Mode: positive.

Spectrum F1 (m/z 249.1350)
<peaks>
249.1346/100 = precursor
232.1080/3
231.1243/2
221.1396/23
204.1131/5 = C11H14N3O+ (loss of CH3NO)
193.1447/2
192.0641/6
178.1338/13 = C10H16N3+ (loss of C2HNO2)
154.0611/8 = C6H8N3O2+ (loss of C6H9N)
136.0505/8 = C6H6N3O+
110.0715/3 = C5H8N3+
108.0559/83 = C5H6N3+
86.0970/3
81.0453/5 = C4H5N2+
</peaks>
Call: Likely formula C12H16N4O2 ([M+H]+, ion C12H17N4O2+). Class: Carboxylic acids and derivatives. Retention 176 s.
Possible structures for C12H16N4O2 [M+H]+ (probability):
JBIR-74, CCC(C)C1NC(=O)C(=Cc2cnc[nH]2)NC1=O (34%)
CC(C)CC1NC(=O)C(=Cc2c[nH]cn2)NC1=O (in silico) (7%)
something else (59%)

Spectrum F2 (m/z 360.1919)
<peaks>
360.1915/42 = precursor
263.1387/10 = C14H19N2O3+ (loss of C5H7NO)
217.1333/3
214.0861/8 = C13H12NO2+
213.1231/7 = C10H17N2O3+
186.0912/100 = C12H12NO+
167.1178/5 = C9H15N2O+
158.0963/7 = C11H12N+
147.1128/2
130.0863/2
129.1023/6 = C6H13N2O+
120.0809/4 = C8H10N+
91.0546/6 = C7H7+
84.0813/11 = C5H10N+
</peaks>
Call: Ion formula probably C19H26N3O4+. Retention 133 s.

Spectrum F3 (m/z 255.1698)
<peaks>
255.1703/57 = precursor
238.1436/6 = C13H20NO3+ (loss of NH3)
227.1753/15 = C12H23N2O2+ (loss of CO)
226.1437/6 = C12H20NO3+ (loss of CH3N)
209.1649/35 = C12H21N2O+ (loss of CH2O2)
192.1383/10 = C12H18NO+ (loss of CH5NO2)
181.1700/7 = C11H21N2+ (loss of C2H2O3)
180.1383/5 = C11H18NO+ (loss of C2H5NO2)
158.1176/100 = C8H16NO2+ (loss of C5H7NO)
124.0759/15 = C7H10NO+
112.1124/21 = C7H14N+
110.0967/12 = C7H12N+
96.0812/14 = C6H10N+
86.0970/6 = C5H12N+
</peaks>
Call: Likely formula C13H22N2O3 ([M+H]+, ion C13H23N2O3+). Class: Carboxylic acids and derivatives. Retention 112 s.

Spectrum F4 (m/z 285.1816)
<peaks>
285.1809/63 = precursor
268.1542/100 = C14H22NO4+ (loss of NH3)
239.1753/11 = C13H23N2O2+ (loss of CH2O2)
222.1487/39 = C13H20NO2+ (loss of CH5NO2)
194.1537/1
169.0858/2
168.1018/38 = C9H14NO2+
154.0862/28 = C8H12NO2+
140.1069/5 = C8H14NO+
126.0915/7 = C7H12NO+
98.0604/1
97.1016/14 = C7H13+
86.0969/3
83.0861/3
</peaks>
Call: Likely formula C14H24N2O4 ([M+H]+, ion C14H25N2O4+). Class: Carboxylic acids and derivatives. Retention 170 s.

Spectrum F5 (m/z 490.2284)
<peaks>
286.1394/100 = C12H20N3O5+
205.0970/2
189.0868/1
177.1021/11 = C10H13N2O+
173.0919/41 = C7H13N2O3+
171.0763/38 = C7H11N2O3+
155.0813/1
143.0814/18 = C6H11N2O2+
129.1022/1
127.0866/3
120.0809/12 = C8H10N+
116.0708/52 = C5H10NO2+
86.0968/2
86.0605/25 = C4H8NO+
</peaks>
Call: Likely formula C23H31N5O7 ([M+H]+, ion C23H32N5O7+). Retention 139 s.
Possible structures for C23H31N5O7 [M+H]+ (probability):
Gly-Phe-Hyp-Gly-Pro, NCC(=O)NC(Cc1ccccc1)C(=O)N1CC(O)CC1C(=O)NCC(=O)N1CCCC1C(=O)O (49%)
NCC(=O)N1CCCC1C(=O)N1CC(O)CC1C(=O)NCC(=O)NC(Cc1ccccc1)C(=O)O (in silico) (6%)
something else (45%)

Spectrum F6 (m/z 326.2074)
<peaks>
326.2071/100 = precursor
309.1806/14 = C16H25N2O4+ (loss of NH3)
308.1964/8 = C16H26N3O3+ (loss of H2O)
280.2016/22 = C15H26N3O2+ (loss of CH2O2)
229.1545/51 = C11H21N2O3+ (loss of C5H7NO)
213.1232/11 = C10H17N2O3+
195.1127/67 = C10H15N2O2+
178.0861/6 = C10H12NO2+
167.1178/52 = C9H15N2O+
150.0912/13 = C9H12NO+
149.1072/6 = C9H13N2+
86.0969/6 = C5H12N+
84.0813/73 = C5H10N+
82.0657/21 = C5H8N+
</peaks>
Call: Likely formula C16H27N3O4 ([M+H]+, ion C16H28N3O4+). Retention 141 s.

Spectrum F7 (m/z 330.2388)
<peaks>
330.2365/1 = precursor
231.1703/10 = C11H23N2O3+ (loss of C5H9NO)
213.1610/3
201.1135/1
199.1441/42 = C10H19N2O2+
185.1657/6 = C10H21N2O+
183.1492/1
171.1492/100 = C9H19N2O+
137.0792/12
136.0757/17 = C8H10NO+
132.1020/4
120.0810/1
91.0548/1
86.0970/14 = C5H12N+
</peaks>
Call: Likely formula C16H31N3O4 ([M+H]+, ion C16H32N3O4+). Retention 137 s.
Possible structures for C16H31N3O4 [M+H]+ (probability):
Val-Val-Ile, CCC(C)C(NC(=O)C(NC(=O)C(N)C(C)C)C(C)C)C(=O)O (20%)
Val-Val-Leu, CC(C)CC(NC(=O)C(NC(=O)C(N)C(C)C)C(C)C)C(=O)O (16%)
something else (64%)

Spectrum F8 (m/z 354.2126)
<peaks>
354.2134/100 = precursor
337.1871/3
336.2029/4 = C16H26N5O3+ (loss of H2O)
295.1650/4 = C15H23N2O4+ (loss of CH5N3)
253.1660/2
180.1018/16 = C10H14NO2+
175.1189/18 = C6H15N4O2+
158.0924/11 = C6H12N3O2+
152.1069/77 = C9H14NO+
116.0708/3 = C5H10NO2+
112.0872/4 = C5H10N3+
96.0448/8 = C5H6NO+
86.0970/2
84.0449/2
</peaks>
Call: Likely formula C16H27N5O4 ([M+H]+, ion C16H28N5O4+). Class: Carboxylic acids and derivatives. Retention 130 s.

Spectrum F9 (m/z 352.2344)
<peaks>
352.2340/100 = precursor
293.1856/3 = C16H25N2O3+ (loss of CH5N3)
247.1804/2 = C15H23N2O+
241.1546/3 = C12H21N2O3+
221.1398/7
204.1132/2 = C11H14N3O+
195.1618/3
193.1449/12 = C10H17N4+
178.1339/2 = C10H16N3+
176.1184/1 = C10H14N3+
161.0709/1 = C9H9N2O+
136.1120/3 = C9H14N+
128.0819/4 = C5H10N3O+
112.0872/28 = C5H10N3+
</peaks>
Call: Composition C17H30N5O3+; not identified further. Class: Carboxylic acids and derivatives. Retention 197 s.

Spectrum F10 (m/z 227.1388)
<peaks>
227.1388/89 = precursor
209.1283/4 = C11H17N2O2+ (loss of H2O)
199.1804/2
199.1440/2
181.1334/12 = C10H17N2O+ (loss of CH2O2)
154.1225/5 = C9H16NO+ (loss of C2H3NO2)
153.1385/3
125.0711/2
114.0915/10 = C6H12NO+
114.0552/17 = C5H8NO2+
98.0604/2
96.0812/2
86.0969/100 = C5H12N+
86.0606/14 = C4H8NO+
</peaks>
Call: Likely formula C11H18N2O3 ([M+H]+, ion C11H19N2O3+). Retention 188 s.
Possible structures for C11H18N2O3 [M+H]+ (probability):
CC(C)CC1NC(=O)C2C(O)CCN2C1=O (27%)
cyclo(L-Leu-L-4-Hyp), CC(C)CC1NC(=O)C2CC(O)CN2C1=O (12%)
cyclo(2-Hydroxy-Pro-Leu), CC(C)CC1NC(=O)C2(O)CCCN2C1=O (9%)
CCC(C)C1NC(=O)C2C(O)CCN2C1=O (6%)
CC(C)CC1N=C(O)C2CCC(O)N2C1=O (6%)
something else (40%)

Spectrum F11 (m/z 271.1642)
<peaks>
271.1653/99 = precursor
254.1384/74 = C13H20NO4+ (loss of NH3)
253.1545/7 = C13H21N2O3+ (loss of H2O)
225.1597/30 = C12H21N2O2+ (loss of CH2O2)
208.1326/31 = C12H18NO2+ (loss of CH5NO2)
174.1125/11 = C8H16NO3+ (loss of C5H7NO)
155.0702/5 = C8H11O3+
154.0862/43 = C8H12NO2+
140.0818/86
112.1123/7 = C7H14N+
112.0760/100 = C6H10NO+
86.0970/7 = C5H12N+
84.0813/23 = C5H10N+
83.0861/11 = C6H11+
</peaks>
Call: Likely formula C13H22N2O4 ([M+H]+, ion C13H23N2O4+). Retention 116 s.

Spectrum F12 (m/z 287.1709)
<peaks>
287.1711/100 = precursor
259.1440/4
228.1230/12 = C11H18NO4+ (loss of CH5N3)
227.1389/12 = C11H19N2O3+ (loss of CH4N2O)
184.1331/6 = C10H18NO2+
181.1335/6 = C10H17N2O+
175.1189/7 = C6H15N4O2+
174.0873/17 = C6H12N3O3+
158.0924/8 = C6H12N3O2+
156.0766/3 = C6H10N3O2+
128.0819/4 = C5H10N3O+
116.0708/9 = C5H10NO2+
115.0869/4 = C5H11N2O+
112.0872/17 = C5H10N3+
</peaks>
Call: Likely formula C12H22N4O4 ([M+H]+, ion C12H23N4O4+). Class: Carboxylic acids and derivatives. Retention 139 s.

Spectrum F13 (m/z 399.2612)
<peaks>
399.2657/4
353.2547/2
286.1759/23 = C13H24N3O4+
268.1653/6 = C13H22N3O3+
240.1706/3 = C12H22N3O2+
229.1546/100 = C11H21N2O3+
215.1390/2
183.1492/7 = C10H19N2O+
171.1128/3
155.0815/27 = C7H11N2O2+
143.1178/3 = C7H15N2O+
127.0867/26 = C6H11N2O+
116.0708/2 = C5H10NO2+
86.0970/16 = C5H12N+
</peaks>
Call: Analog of diprotin A (CCC(C)C(N)C(=O)N1CCCC1C(=O)NC(C(=O)O)C(C)CC); mass difference +57.0215, +C2H3NO. That gives C19H34N4O5 ([M+H]+). The link is tentative. Retention 171 s.

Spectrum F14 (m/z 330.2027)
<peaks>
313.1750/6 = C15H25N2O5+ (loss of NH3)
231.1705/3
214.1436/2
213.1233/13 = C10H17N2O3+
199.1078/9 = C9H15N2O3+
185.1284/12 = C9H17N2O2+
171.1128/8 = C8H15N2O2+
168.1383/3
168.1019/2
132.1020/2
118.0865/5 = C5H12NO2+
116.0709/2
100.0397/9 = C4H6NO2+
86.0969/100 = C5H12N+
</peaks>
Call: Likely formula C15H27N3O5 ([M+H]+, ion C15H28N3O5+). Retention 201 s.

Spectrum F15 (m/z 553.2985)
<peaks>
553.2985/62 = precursor
535.2879/6 = C25H39N6O7+ (loss of H2O)
496.2766/8 = C23H38N5O7+ (loss of C2H3NO)
399.2237/22 = C18H31N4O6+
325.1505/14 = C14H21N4O5+
268.1292/13 = C12H18N3O4+
250.1184/8 = C12H16N3O3+
229.1546/45 = C11H21N2O3+
183.1491/10 = C10H19N2O+
171.0763/18 = C7H11N2O3+
155.0815/54 = C7H11N2O2+
143.0815/6 = C6H11N2O2+
127.0867/100 = C6H11N2O+
86.0606/16 = C4H8NO+
</peaks>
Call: Likely formula C25H40N6O8 ([M+H]+, ion C25H41N6O8+). Class: Polypeptides. Retention 123 s.
Possible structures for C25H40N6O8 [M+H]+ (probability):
CCC(C)C(NC(=O)C1CCCN1C(=O)CNC(=O)C1CC(O)CN1C(=O)C1CCCN1C(=O)CN)C(=O)O (in silico) (9%)
CC(C)CC(NC(=O)C1CCCN1C(=O)CNC(=O)C1CC(O)CN1C(=O)C1CCCN1C(=O)CN)C(=O)O (in silico) (3%)
something else (88%)

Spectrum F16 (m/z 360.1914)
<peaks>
360.1918/74 = precursor
263.1389/100 = C14H19N2O3+ (loss of C5H7NO)
245.1285/20 = C14H17N2O2+
231.1703/7
217.1335/46 = C13H17N2O+
195.1128/23 = C10H15N2O2+
167.1178/17 = C9H15N2O+
150.0913/8 = C9H12NO+
126.0551/7 = C6H8NO2+
120.0810/14 = C8H10N+
116.0709/15 = C5H10NO2+
98.0605/8 = C5H8NO+
86.0970/28 = C5H12N+
84.0813/29 = C5H10N+
</peaks>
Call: Likely formula C19H25N3O4 ([M+H]+, ion C19H26N3O4+). Class: Polypeptides. Retention 165 s.
Possible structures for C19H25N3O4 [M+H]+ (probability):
Pro-Phe-Pro, O=C(NC(Cc1ccccc1)C(=O)N1CCCC1C(=O)O)C1CCCN1 (45%)
something else (55%)

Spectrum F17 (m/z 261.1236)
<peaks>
261.1232/76 = precursor
243.1126/4
233.1283/13
215.1179/29 = C13H15N2O+ (loss of CH2O2)
187.1229/21 = C12H15N2+ (loss of C2H2O3)
170.0963/7 = C12H12N+ (loss of C2H5NO3)
170.0686/4
160.1121/4 = C11H14N+
158.0964/2
120.0809/100 = C8H10N+
114.0553/2 = C5H8NO2+
103.0545/1 = C8H7+
91.0546/1 = C7H7+
86.0606/41 = C4H8NO+
</peaks>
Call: Level 3: C14H16N2O3 | [M+H]+ | cyclo(-L-Phe-D-6-Hyp) or isomer | O=C1C(Cc2ccccc2)NC(=O)C2(O)CCCN12. Compound class: Organic acids and derivatives / Carboxylic acids and derivatives. Retention 173 s.

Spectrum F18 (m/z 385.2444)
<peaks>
385.2451/5 = precursor
339.2390/3
286.1760/21 = C13H24N3O4+ (loss of C5H9NO)
272.1603/4 = C12H22N3O4+
254.1497/4
240.1706/2
229.1546/100 = C11H21N2O3+
215.1390/14 = C10H19N2O3+
183.1492/9 = C10H19N2O+
157.0972/3
155.0815/26 = C7H11N2O2+
129.1024/2
127.0867/25 = C6H11N2O+
86.0969/5 = C5H12N+
</peaks>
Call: Likely formula C18H32N4O5 ([M+H]+, ion C18H33N4O5+). Class: Polypeptides. Retention 134 s.
Possible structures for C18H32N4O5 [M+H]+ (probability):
CCC(C)C(NC(=O)C1CCCN1C(=O)CNC(=O)C(N)C(C)C)C(=O)O (in silico) (12%)
CC(C)CC(NC(=O)C1CCCN1C(=O)CNC(=O)C(N)C(C)C)C(=O)O (in silico) (7%)
something else (81%)

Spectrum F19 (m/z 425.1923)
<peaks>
425.1919/4 = precursor
407.1809/2
389.1706/33 = C20H25N2O6+ (loss of 2 H2O)
305.1494/55 = C16H21N2O4+
263.1389/21 = C14H19N2O3+
259.1439/4
232.1179/7 = C10H18NO5+
214.1073/6 = C10H16NO4+
196.0968/6 = C10H14NO3+
178.0861/3
142.0862/3
112.0760/100 = C6H10NO+
84.0813/16 = C5H10N+
81.0341/5 = C5H5O+
</peaks>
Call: Likely formula C20H28N2O8 ([M+H]+, ion C20H29N2O8+). Class: Carboxylic acids and derivatives. Retention 205 s.

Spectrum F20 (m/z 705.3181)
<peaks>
577.2615/25 = C26H37N6O9+
446.2032/26
418.2083/20
318.1448/13 = C16H20N3O4+
299.1349/6
290.1497/15 = C15H20N3O3+
260.1240/100 = C10H18N3O5+
203.1178/5 = C12H15N2O+
188.1030/37 = C7H14N3O3+
171.0764/82 = C7H11N2O3+
143.0815/28 = C6H11N2O2+
120.0809/21 = C8H10N+
86.0969/9 = C5H12N+
86.0606/67 = C4H8NO+
</peaks>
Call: Likely formula C31H44N8O11 ([M+H]+, ion C31H45N8O11+). Retention 151 s.

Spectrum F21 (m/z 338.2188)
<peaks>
338.2184/100 = precursor
279.1700/3 = C15H23N2O3+ (loss of CH5N3)
235.1803/2 = C14H23N2O+
233.1647/2 = C14H21N2O+
227.1389/2 = C11H19N2O3+
221.1397/6
204.1133/2 = C11H14N3O+
195.1612/2 = C10H19N4+
193.1450/10 = C10H17N4+
178.1338/2 = C10H16N3+
176.1183/1 = C10H14N3+
136.1121/3 = C9H14N+
128.0819/3 = C5H10N3O+
112.0872/27 = C5H10N3+
</peaks>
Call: Likely formula C16H27N5O3 ([M+H]+, ion C16H28N5O3+). Retention 169 s.
Possible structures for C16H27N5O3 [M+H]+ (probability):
CC(C)C(NC(=O)C1CCCC(C2=CCN(C(=N)N)C2)N1)C(=O)O (in silico) (10%)
something else (90%)

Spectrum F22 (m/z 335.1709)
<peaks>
335.1713/100 = precursor
317.1607/4 = C16H21N4O3+ (loss of H2O)
289.1657/7 = C15H21N4O2+ (loss of CH2O2)
222.0874/4 = C10H12N3O3+
204.0767/20 = C10H10N3O2+
198.1125/2
194.0925/3 = C9H12N3O2+
178.0974/4 = C9H12N3O+
176.0818/79 = C9H10N3O+
152.1069/2
148.0869/6 = C8H10N3+
110.0716/16 = C5H8N3+
86.0970/2
86.0606/2
</peaks>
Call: Composition C16H23N4O4+; not identified further. Class: Carboxylic acids and derivatives. Retention 144 s.

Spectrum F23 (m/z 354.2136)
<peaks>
354.2133/100 = precursor
337.1864/4 = C16H25N4O4+ (loss of NH3)
295.1652/36 = C15H23N2O4+ (loss of CH5N3)
294.1812/12 = C15H24N3O3+ (loss of CH4N2O)
253.1182/7 = C12H17N2O4+
249.1598/5 = C14H21N2O2+
241.1295/4 = C10H17N4O3+
206.0924/3 = C10H12N3O2+
181.0972/4 = C9H13N2O2+
154.0863/3 = C8H12NO2+
153.1022/4 = C8H13N2O+
136.0758/4 = C8H10NO+
86.0970/6 = C5H12N+
84.0450/7 = C4H6NO+
</peaks>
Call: Likely formula C16H27N5O4 ([M+H]+, ion C16H28N5O4+). Class: Carboxylic acids and derivatives. Retention 172 s.

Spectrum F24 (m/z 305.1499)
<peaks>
305.1495/36 = precursor
287.1388/3
259.1438/8 = C15H19N2O2+ (loss of CH2O2)
208.0968/14 = C11H14NO3+ (loss of C5H7NO)
174.0663/2
162.0912/6 = C10H12NO+
146.0965/2
144.0808/2
120.0809/1
112.0760/100 = C6H10NO+
86.0970/1
84.0813/17 = C5H10N+
</peaks>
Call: Likely formula C16H20N2O4 ([M+H]+, ion C16H21N2O4+). Class: Carboxylic acids and derivatives. Retention 165 s.
Possible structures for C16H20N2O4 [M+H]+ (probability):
CC(=O)N1CCCC1C(=O)NC(Cc1ccccc1)C(=O)O (23%)
CC(=O)NC(Cc1ccccc1)C(=O)N1CCCC1C(=O)O (4%)
something else (73%)

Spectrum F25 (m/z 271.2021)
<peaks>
271.2014/10 = precursor
225.1960/1
195.0987/2
172.1330/16 = C9H18NO2+ (loss of C5H9NO)
165.0882/7
158.1174/100 = C8H16NO2+
140.0705/6 = C7H10NO2+
130.1226/5 = C7H16NO+
126.1278/3
116.0707/1
112.1123/27 = C7H14N+
112.0759/10 = C6H10NO+
102.0553/8 = C4H8NO2+
86.0969/21 = C5H12N+
</peaks>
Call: Likely formula C14H26N2O3 ([M+H]+, ion C14H27N2O3+). Class: Carboxylic acids and derivatives. Retention 204 s.
Possible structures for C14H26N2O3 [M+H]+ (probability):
CC(C)CC(NC(C)C(=O)NC1CCCC1)C(=O)O (45%)
CC(C)CC(NC(C)C(=O)N1CCCCC1)C(=O)O (19%)
something else (36%)

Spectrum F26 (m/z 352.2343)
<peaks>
352.2342/100 = precursor
293.1856/3 = C16H25N2O3+ (loss of CH5N3)
247.1804/2 = C15H23N2O+
241.1546/2 = C12H21N2O3+
221.1398/7
204.1131/2 = C11H14N3O+
195.1619/3
193.1450/11 = C10H17N4+
178.1340/2 = C10H16N3+
176.1183/1 = C10H14N3+
161.0708/1 = C9H9N2O+
136.1121/3 = C9H14N+
128.0819/3 = C5H10N3O+
112.0872/27 = C5H10N3+
</peaks>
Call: Composition C17H30N5O3+; not identified further. Retention 163 s.

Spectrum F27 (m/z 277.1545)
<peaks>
277.1546/40 = precursor
249.1596/18 = C14H21N2O2+ (loss of CO)
232.1331/9 = C14H18NO2+ (loss of CH3NO)
204.1382/12 = C13H18NO+ (loss of C2H3NO2)
171.1127/19 = C8H15N2O2+
147.0441/2 = C9H7O2+
136.0757/100 = C8H10NO+
126.0914/2 = C7H12NO+
121.0649/3 = C8H9O+
119.0493/4 = C8H7O+
114.0916/5 = C6H12NO+
107.0495/25 = C7H7O+
91.0547/3 = C7H7+
86.0969/28 = C5H12N+
</peaks>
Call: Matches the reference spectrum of Cyclo(Tyr-Leu). Formula C15H20N2O3, ion [M+H]+, structure CC(C)CC1NC(=O)C(Cc2ccc(O)cc2)NC1=O. Regioisomers cannot be ruled out by MS2. Retention 186 s.

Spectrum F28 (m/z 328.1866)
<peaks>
311.1599/100 = C15H23N2O5+ (loss of NH3)
265.1543/5 = C14H21N2O3+ (loss of CH5NO2)
229.1545/16 = C11H21N2O3+ (loss of C4H5NO2)
211.1439/6 = C11H19N2O2+
198.0760/25 = C9H12NO4+
197.1283/13 = C10H17N2O2+
197.0921/6 = C9H13N2O3+
183.1491/14 = C10H19N2O+
180.0654/7 = C9H10NO3+
170.0810/20 = C8H12NO3+
169.1334/26 = C9H17N2O+
152.0705/17 = C8H10NO2+
124.0758/19 = C7H10NO+
86.0969/8 = C5H12N+
</peaks>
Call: Composition C15H26N3O5+; not identified further. Class: Carboxylic acids and derivatives. Retention 202 s.

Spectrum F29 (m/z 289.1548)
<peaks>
289.1544/15 = precursor
261.1594/1
192.1017/100 = C11H14NO2+ (loss of C5H7NO)
164.1069/2
146.0964/27 = C10H12N+
120.0809/6 = C8H10N+
96.0811/1
</peaks>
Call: Best formula C16H20N2O3 as [M+H]+; not identified further. Retention 156 s.

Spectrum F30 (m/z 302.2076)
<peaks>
285.1344/3
243.1126/11
231.1701/4 = C11H23N2O3+ (loss of C3H5NO)
213.1599/2
189.1234/2
185.1646/5 = C10H21N2O+
185.1284/12 = C9H17N2O2+
171.1127/36 = C8H15N2O2+
157.1335/36 = C8H17N2O+
143.1178/100 = C7H15N2O+
132.1019/7 = C6H14NO2+
118.0864/2
100.0760/2
86.0969/50 = C5H12N+
</peaks>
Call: Likely formula C14H27N3O4 ([M+H]+, ion C14H28N3O4+). Retention 122 s.
Possible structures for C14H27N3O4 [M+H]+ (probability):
Ala-Val-Leu, CC(C)CC(NC(=O)C(NC(=O)C(C)N)C(C)C)C(=O)O (9%)
Ala-Val-Ile, CCC(C)C(NC(=O)C(NC(=O)C(C)N)C(C)C)C(=O)O (6%)
something else (85%)

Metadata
Mass spectrometer: Q Exactive
Extract: PPL SPE, not acidified
Run type: medium control
Medium: iron-free medium
Dataset: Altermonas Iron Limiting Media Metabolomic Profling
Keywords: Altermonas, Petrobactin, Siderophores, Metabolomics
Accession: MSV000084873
